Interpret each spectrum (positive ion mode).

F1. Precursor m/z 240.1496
strong (>30%): 240.1498 [C15H18N3+ (precursor)]
medium (5-30%): 108.0809 [C7H10N+ from *Nc1ccccc1C] 133.0762 [C8H9N2+ from *C(N)=Nc1ccccc1C] 205.1225 223.1229 [C15H15N2+ (loss of NH3)]
weak (<5%): 91.0542 [C7H7+ from *c1ccccc1C] 95.0493 95.0857 [C7H11+] 96.0809 [C6H10N+] 106.0653 [C7H8N+ from *Nc1ccccc1C] 109.0650 114.0915 123.0806 134.0603 163.1120 181.0862 205.0838 222.1495
Annotation: Best structure, with high confidence: Ditolylguanidine, Cc1ccccc1N=C(N)Nc1ccccc1C (C15H17N3, [M+H]+). Likely class: Benzene and substituted derivatives. tR 308 s.
Structure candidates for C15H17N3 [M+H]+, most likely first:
- Ditolylguanidine, Cc1ccccc1N=C(N)Nc1ccccc1C (0.91)
- something else (0.09)

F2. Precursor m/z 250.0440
strong (>30%): 79.0545 [C6H7+] 107.0856 [C8H11+] 233.0175 [C9H14BrO2+ (loss of NH3)]
medium (5-30%): 81.0701 [C6H9+] 91.0542 [C7H7+] 93.0700 [C7H9+] 97.1012 [C7H13+] 101.0598 [C5H9O2+] 125.0962 [C8H13O+] 135.0806 [C9H11O+] 144.9650 [C5H6Br+] 187.0119 [C8H12Br+ (loss of CH5NO2)] 250.0444 [C9H17BrNO2+ (precursor)]
weak (<5%): 109.0647 [C7H9O+] 117.0699 [C9H9+] 153.0909 188.9914 [C7H10BrO+ (loss of C2H7NO)] 205.1225
Annotation: Likely formula C9H13BrO2 ([M+NH4]+, ion C9H17BrNO2+). tR 313 s.

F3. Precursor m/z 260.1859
strong (>30%): 207.1382 [C13H19O2+ (loss of 2 H2O + NH3)] 225.1487 [C13H21O3+ (loss of H2O + NH3)]
medium (5-30%): 99.0442 137.0962 [C9H13O+] 149.0963 [C10H13O+] 189.1276 [C13H17O+ (loss of H9NO3)]
weak (<5%): 147.1170 [C11H15+] 165.1275 [C11H17O+ (loss of C2H9NO3)] 183.1017
Annotation: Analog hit: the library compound | CC(C)(O)C1CC=C(CCO)C(O)C1 | [M+NH4]+ | delta +42.0106 | +C2H2O. Likely C13H22O4, observed as [M+NH4]+. The formula is firmer than the structure. tR 319 s.

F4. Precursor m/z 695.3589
strong (>30%): 677.3488 [C41H46FN4O4+ (loss of H2O)] 695.3597 [C41H48FN4O5+ (precursor)]
medium (5-30%): 350.2049 [C24H27FO+•] 449.2740 [C29H36FNO2+•] 633.3220 [C39H43N3O5+•] 649.3517
weak (<5%): 475.2507 506.2963 [C34H37FN3+] 550.3226 621.3594 [C39H46FN4O2+ (loss of C2H2O3)] 651.3600
Annotation: Formula only (level 4): C41H47FN4O5, [M+H]+. tR 361 s.

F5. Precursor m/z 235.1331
strong (>30%): 107.0856 [C8H11+] 109.0650 [C7H9O+] 119.0857 [C9H11+] 121.1013 123.0806 [C8H11O+] 133.1013 [C10H13+] 135.0806 [C9H11O+] 145.1013 [C11H13+ (loss of C3H6O3)] 147.1169 [C11H15+ (loss of C3H4O3)] 149.0962 [C10H13O+ (loss of C4H6O2)] 159.1171 [C12H15+ (loss of C2H4O3)] 163.0755 [C10H11O2+ (loss of C4H8O)] 163.1119 [C11H15O+ (loss of C3H4O2)] 175.1120 [C12H15O+ (loss of C2H4O2)] 193.1222 217.1227 [C14H17O2+ (loss of H2O)] 217.1584 235.1324 [C14H19O3+ (precursor)]
Annotation: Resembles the [M+H]+ spectrum of Eremofortin B (C=C(C)C1CC2(C)C(=CC1=O)C1OC1C(O)C2C, m/z 249.1485); the precursor differs by -CH2. Formula C14H18O3, [M+H]+. The link is tentative. tR 375 s.

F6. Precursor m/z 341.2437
strong (>30%): 154.1228 [C9H16NO+] 172.1334 [C9H18NO2+]
medium (5-30%): 81.0701 [C6H9+] 95.0856 [C7H11+] 107.0856 [C8H11+] 108.0891 109.1013 [C8H13+] 125.0961 [C8H13O+] 135.0805 [C9H11O+] 137.0964 [C9H13O+] 140.1071 [C8H14NO+] 153.0913 [C9H13O2+] 157.1337 [C8H17N2O+] 170.1176 [C9H16NO2+] 171.1493 [C9H19N2O+] 213.1305 305.2232 [C18H29N2O2+ (loss of 2 H2O)] 323.2326 [C18H31N2O3+ (loss of H2O)]
Annotation: Likely formula C18H32N2O4 ([M+H]+, ion C18H33N2O4+). tR 387 s.

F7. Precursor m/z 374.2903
strong (>30%): 85.0286 [C4H5O2+] 374.2915 [C20H40NO5+ (precursor)]
medium (5-30%): 81.0702 [C6H9+] 95.0857 [C7H11+] 97.1015 [C7H13+] 107.0859 [C8H11+] 109.1015 [C8H13+] 121.1016 123.0805 [C8H11O+] 125.0964 [C8H13O+] 153.0912 [C9H13O2+] 167.1074 [C10H15O2+] 177.1646 [C13H21+] 195.1746 [C13H23O+] 297.2065 [C17H29O4+ (loss of C3H11NO)]
weak (<5%): 97.0650 [C6H9O+] 151.0759 [C9H11O2+] 339.1811
Annotation: Composition C20H40NO5+; not identified further. Likely class: Fatty Acyls. tR 401 s.

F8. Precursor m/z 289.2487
strong (>30%): 98.0965 [C6H12N+] 116.1071 [C6H14NO+]
medium (5-30%): 214.1803 [C12H24NO2+ (loss of C3H9NO)] 289.2488 [C15H33N2O3+ (precursor)]
Annotation: Likely formula C15H32N2O3 ([M+H]+, ion C15H33N2O3+). tR 402 s.

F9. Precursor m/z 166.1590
strong (>30%): 166.1592 [C11H20N+ (precursor)]
medium (5-30%): 81.0701 [C6H9+ (loss of C5H11N)] 93.0700 [C7H9+ (loss of C4H11N)] 96.0808 [C6H10N+ (loss of C5H10)] 107.0857 [C8H11+ (loss of C3H9N)] 121.1013 124.0868 149.1325 [C11H17+ (loss of NH3)]
weak (<5%): 79.0545 [C6H7+ (loss of C5H13N)] 82.0653 [C5H8N+ (loss of C6H12)] 83.0857 [C6H11+ (loss of C5H9N)] 84.0809 [C5H10N+ (loss of C6H10)] 95.0856 [C7H11+ (loss of C4H9N)] 109.1013 [C8H13+ (loss of C3H7N)] 110.0968 [C7H12N+ (loss of C4H8)] 120.0807 124.0757 148.0754
Annotation: Composition C11H20N+; not identified further. May be an in-source fragment. tR 403 s.

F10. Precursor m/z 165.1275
strong (>30%): 95.0492 [C6H7O+ (loss of C5H10)] 109.0649 [C7H9O+ (loss of C4H8)] 165.1275 [C11H17O+ (precursor)]
medium (5-30%): 81.0701 [C6H9+ (loss of C5H8O)] 95.0856 [C7H11+ (loss of C4H6O)] 105.0700 [C8H9+ (loss of C3H8O)] 107.0856 [C8H11+ (loss of C3H6O)] 119.0856 [C9H11+ (loss of C2H6O)] 121.1013 123.0805 [C8H11O+ (loss of C3H6)] 137.0963 [C9H13O+ (loss of C2H4)] 147.0805 147.1169 [C11H15+ (loss of H2O)]
weak (<5%): 83.0857 91.0543 [C7H7+ (loss of C4H10O)] 93.0700 [C7H9+ (loss of C4H8O)] 123.1169
Annotation: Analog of Cashmeran (CC1C(C)(C)C2=C(C(=O)CCC2)C1(C)C); mass difference -42.0470, -C3H6. Ion C11H17O+, neutral C11H16O. The scaffold is a hypothesis. tR 411 s.

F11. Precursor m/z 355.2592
strong (>30%): 154.1228 [C9H16NO+] 171.1494 [C9H19N2O+]
medium (5-30%): 107.0857 [C8H11+] 109.1013 [C8H13+] 121.1013 137.0962 [C9H13O+] 153.1386 [C9H17N2+] 168.1384 [C10H18NO+] 172.1334 [C9H18NO2+] 184.1339 [C10H18NO2+] 185.1652 [C10H21N2O+] 319.2381 [C19H31N2O2+ (loss of 2 H2O)] 337.2501 355.2614 [C19H35N2O4+ (precursor)]
weak (<5%): 95.0856 [C7H11+] 109.0651 [C7H9O+] 119.0854 [C9H11+] 123.0803 [C8H11O+]
Annotation: Likely formula C19H34N2O4 ([M+H]+, ion C19H35N2O4+). tR 417 s.

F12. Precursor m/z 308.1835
strong (>30%): 276.1573 [C14H23NNaO3+ (loss of CH4O)] 308.1835 [C15H27NNaO4+ (precursor)]
medium (5-30%): 215.1280 [C11H19O4+ (loss of C4H8NNa)] 273.1702
weak (<5%): 197.1173
Annotation: Composition C15H27NNaO4+; not identified further. Another ion of the same compound would help confirm this. tR 430 s.

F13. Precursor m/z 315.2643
strong (>30%): 212.2011 [C13H26NO+]
medium (5-30%): 297.1507
weak (<5%): 155.1432 161.1327 [C12H17+] 223.1153 235.1695
Annotation: Composition C17H35N2O3+; not identified further. Likely class: Carboxylic acids and derivatives. tR 433 s.
Structure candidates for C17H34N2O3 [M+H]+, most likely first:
- 2-[3-(decanoylamino)propyl-dimethylazaniumyl]acetate, CCCCCCCCCC(=O)NCCC[N+](C)(C)CC(=O)[O-] (0.30)
- something else (0.70)

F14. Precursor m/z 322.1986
strong (>30%): 290.1728 [C15H25NNaO3+ (loss of CH4O)] 322.1990 [C16H29NNaO4+ (precursor)]
medium (5-30%): 229.1436 [C12H21O4+ (loss of C4H8NNa)]
weak (<5%): 287.1860
Annotation: Composition C16H29NNaO4+; not identified further. Another ion of the same compound would help confirm this. tR 476 s.

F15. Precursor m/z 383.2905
strong (>30%): 196.1698 [C12H22NO+]
medium (5-30%): 95.0856 [C7H11+] 107.0855 [C8H11+] 119.0494 [C8H7O+] 121.1012 154.1227 [C9H16NO+] 192.1384 [C12H18NO+] 195.1854 [C12H23N2+] 213.1964 [C12H25N2O+] 226.1807 [C13H24NO2+] 347.2690 [C21H35N2O2+ (loss of 2 H2O)] 365.2794 [C21H37N2O3+ (loss of H2O)] 383.2896 [C21H39N2O4+ (precursor)]
weak (<5%): 81.0701 [C6H9+] 93.0702 [C7H9+] 95.0491 [C6H7O+] 125.0965 [C8H13O+] 140.1069 [C8H14NO+]
Annotation: Likely formula C21H38N2O4 ([M+H]+, ion C21H39N2O4+). tR 484 s.

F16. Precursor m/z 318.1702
strong (>30%): 105.0336 [C7H5O+] 163.0755 [C10H11O2+]
medium (5-30%): 115.0755 [C6H11O2+] 172.1333 [C9H18NO2+] 173.1362 201.1640 [C15H21+] 219.1748 [C15H23O+ (loss of C3HNO3)] 237.1487 [C14H21O3+ (loss of C4H3NO)] 237.1848 318.1726 [C18H24NO4+ (precursor)]
weak (<5%): 91.0543 [C7H7+] 93.0699 95.0856 114.0914 123.1169 [C9H15+] 133.1013 [C10H13+] 147.1168 161.1325 [C12H17+]
Annotation: Composition C18H24NO4+; not identified further. tR 487 s.

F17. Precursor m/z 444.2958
strong (>30%): 154.1228 [C9H16NO+] 274.2016 [C14H28NO4+]
medium (5-30%): 85.0650 [C5H9O+] 95.0857 [C7H11+] 107.0857 [C8H11+] 109.0648 [C7H9O+] 109.1013 [C8H13+] 115.0757 [C6H11O2+] 119.0856 [C9H11+] 121.1012 137.0964 [C9H13O+] 161.1328 [C12H17+] 181.1227 [C11H17O2+] 219.1749 [C15H23O+] 231.1387 [C15H19O2+] 306.2070 324.2175 [C18H30NO4+] 368.2439 [C20H34NO5+ (loss of C3H8O2)]
Annotation: Likely formula C23H41NO7 ([M+H]+, ion C23H42NO7+). Likely class: Carboxylic acids and derivatives. tR 515 s.

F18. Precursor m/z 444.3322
strong (>30%): 121.1013 154.1228 [C9H16NO+] 161.1327 [C12H17+] 171.1494 219.1747 [C15H23O+]
medium (5-30%): 95.0856 [C7H11+] 105.0700 [C8H9+] 109.1013 [C8H13+] 119.0857 [C9H11+] 137.0963 [C9H13O+] 179.1432 [C12H19O+] 191.1795 [C14H23+] 201.1640 [C15H21+] 231.1383 [C15H19O2+] 237.1854 [C15H25O2+] 250.1806 267.2069 331.2149
Annotation: Composition C24H46NO6+; not identified further. tR 520 s.

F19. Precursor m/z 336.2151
strong (>30%): 229.1438 [C12H21O4+] 243.1594 [C13H23O4+ (loss of C4H8NNa)] 301.2022 304.1887 [C16H27NNaO3+ (loss of CH4O)] 336.2154 [C17H31NNaO4+ (precursor)]
medium (5-30%): 93.0701 [C7H9+] 99.0443 [C5H7O2+] 101.0598 [C5H9O2+] 103.0756 [C5H11O2+] 107.0854 [C8H11+] 114.0914 [C6H12NO+] 125.0964 [C8H13O+] 129.0547 [C6H9O3+] 131.1068 [C7H15O2+] 135.1169 [C10H15+] 163.1115 [C11H15O+] 207.1384 [C13H19O2+] 225.1488 [C13H21O3+]
Annotation: Composition C17H31NNaO4+; not identified further. Another ion of the same compound would help confirm this. tR 525 s.

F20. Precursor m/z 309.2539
strong (>30%): 292.2273 [C18H30NO2+ (loss of NH3)] 309.2538 [C18H33N2O2+ (precursor)]
medium (5-30%): 95.0856 [C7H11+] 98.0965 [C6H12N+] 114.0914 [C6H12NO+] 126.0914 [C7H12NO+] 179.1431 [C12H19O+] 196.1697 [C12H22NO+] 264.2324 [C17H30NO+ (loss of CH3NO)]
weak (<5%): 81.0701 96.0808 109.1013
Annotation: Composition C18H33N2O2+; not identified further. tR 532 s.

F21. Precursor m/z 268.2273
strong (>30%): 126.0914 [C7H12NO+] 268.2282 [C16H30NO2+ (precursor)]
medium (5-30%): 81.0701 [C6H9+] 95.0856 [C7H11+] 96.0808 [C6H10N+] 98.0965 [C6H12N+] 114.0914 [C6H12NO+] 123.0805 [C8H11O+] 236.1647 250.1810 250.2172 [C16H28NO+ (loss of H2O)]
weak (<5%): 79.0545 [C6H7+] 84.0810 [C5H10N+] 137.0962 [C9H13O+] 137.1325 [C10H17+] 152.1071 [C9H14NO+] 155.1431 [C10H19O+] 240.2323 [C15H30NO+ (loss of CO)]
Annotation: Composition C16H30NO2+; not identified further. tR 539 s.

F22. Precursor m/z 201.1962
strong (>30%): 130.1592 [C8H20N+ (loss of C3H5NO)]
medium (5-30%): 128.1434 [C8H18N+ (loss of C3H7NO)] 145.1014 156.1384 [C9H18NO+ (loss of C2H7N)] 159.1170 172.1252 173.1327 201.1956 [C11H25N2O+ (precursor)]
weak (<5%): 81.0702 95.0856 [C7H11+] 99.0441 183.1015
Annotation: Likely formula C11H24N2O ([M+H]+, ion C11H25N2O+). tR 540 s.

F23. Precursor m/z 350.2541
strong (>30%): 213.1487 257.1749 [C14H25O4+ (loss of C3H11NO2)]
medium (5-30%): 87.0442 [C4H7O2+] 103.0754 [C5H11O2+] 109.1013 [C8H13+] 119.0856 [C9H11+] 121.0860 173.1174 [C9H17O3+] 199.1329 201.1486 [C11H21O3+] 277.2012 [C14H29O5+ (loss of C3H7NO)]
weak (<5%): 137.0961 155.1067 [C9H15O2+] 183.1380 [C11H19O2+] 269.1901 274.2013 315.1946 333.2035
Annotation: Likely formula C17H32O6 ([M+NH4]+, ion C17H36NO6+). tR 556 s.

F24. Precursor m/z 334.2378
strong (>30%): 114.0914 [C6H12NO+] 208.1333 [C12H18NO2+] 334.2372 [C20H32NO3+ (precursor)]
medium (5-30%): 95.0492 [C6H7O+] 95.0856 [C7H11+] 96.0808 [C6H10N+] 126.0914 [C7H12NO+] 145.1013 [C11H13+] 152.1071 [C9H14NO+] 185.1326 [C14H17+] 190.1227 [C12H16NO+] 194.1176 [C11H16NO2+] 203.1433 [C14H19O+] 221.1538 [C14H21O2+] 316.2276 [C20H30NO2+ (loss of H2O)]
weak (<5%): 121.1012 162.1277 298.2170
Annotation: Composition C20H32NO3+; not identified further. tR 558 s.

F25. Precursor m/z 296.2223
strong (>30%): 278.2116 [C17H28NO2+ (loss of H2O)]
medium (5-30%): 81.0701 [C6H9+] 95.0856 [C7H11+] 96.0808 [C6H10N+] 98.0965 [C6H12N+] 114.0914 [C6H12NO+] 126.0914 [C7H12NO+] 165.1275 [C11H17O+] 250.2167 [C16H28NO+ (loss of CH2O2)] 251.1466 296.2191 [C17H30NO3+ (precursor)]
Annotation: Composition C17H30NO3+; not identified further. tR 564 s.

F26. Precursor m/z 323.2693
strong (>30%): 193.1588 [C13H21O+] 306.2430 [C19H32NO2+ (loss of NH3)] 323.2691 [C19H35N2O2+ (precursor)]
medium (5-30%): 81.0701 [C6H9+] 83.0857 [C6H11+] 95.0856 [C7H11+] 98.0965 [C6H12N+] 109.1013 [C8H13+] 114.0914 [C6H12NO+] 126.0914 [C7H12NO+] 210.1854 [C13H24NO+] 251.1257 278.2477 [C18H32NO+ (loss of CH3NO)]
weak (<5%): 93.0700 96.0808 [C6H10N+] 107.0856 121.1013 287.2009
Annotation: Composition C19H35N2O2+; not identified further. tR 569 s.

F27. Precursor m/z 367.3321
strong (>30%): 156.1749 [C10H22N+] 349.3215 [C22H41N2O+ (loss of H2O)] 367.3318 [C22H43N2O2+ (precursor)]
medium (5-30%): 81.0701 [C6H9+] 83.0857 [C6H11+] 99.0441 [C5H7O2+] 166.1592 [C11H20N+] 177.1275 [C12H17O+] 195.1381 [C12H19O2+] 197.1173 212.1645 [C12H22NO2+]
weak (<5%): 95.0859 [C7H11+] 107.0859 [C8H11+] 121.1012 123.0806 [C8H11O+] 139.1120 [C9H15O+] 168.1386 [C10H18NO+] 183.1859 [C11H23N2+]
Annotation: Composition C22H43N2O2+; not identified further. tR 571 s.

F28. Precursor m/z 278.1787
strong (>30%): 156.1385 [C9H18NO+] 216.1419 [C11H22NOS+ (loss of C2H6O2)]
medium (5-30%): 100.0758 [C5H10NO+]
Annotation: Likely formula C13H27NO3S ([M+H]+, ion C13H28NO3S+). tR 573 s.
Structure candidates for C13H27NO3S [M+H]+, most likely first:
- CCCCN(CCCC)C(=O)SCCOCCO (in silico) (0.12)
- something else (0.88)

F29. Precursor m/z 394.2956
strong (>30%): 170.1177 [C9H16NO2+]
medium (5-30%): 107.0856 [C8H11+] 109.0649 [C7H9O+] 109.1013 [C8H13+] 125.0962 [C8H13O+] 135.0805 [C9H11O+] 139.1118 [C9H15O+] 153.0911 [C9H13O2+] 155.1068 [C9H15O2+] 163.1483 [C12H19+] 172.1333 [C9H18NO2+] 173.1176 [C9H17O3+] 188.1283 [C9H18NO3+] 189.1639 [C14H21+] 205.1589 [C14H21O+] 207.1383 [C13H19O2+] 207.1743 [C14H23O+] 224.1647 [C13H22NO2+]
Annotation: Best ion formula, uncertain: C23H40NO4+. tR 574 s.

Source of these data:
Source given for the study: environmental samples
Acquired on: Q Exactive
Study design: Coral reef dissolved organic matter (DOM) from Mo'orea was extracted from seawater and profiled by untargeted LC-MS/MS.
Material: seawater DOM (PPL extract)
Method: Q Exactive LC-MS/MS, PPL extract
Setting: coral reef, Mo'orea
Study: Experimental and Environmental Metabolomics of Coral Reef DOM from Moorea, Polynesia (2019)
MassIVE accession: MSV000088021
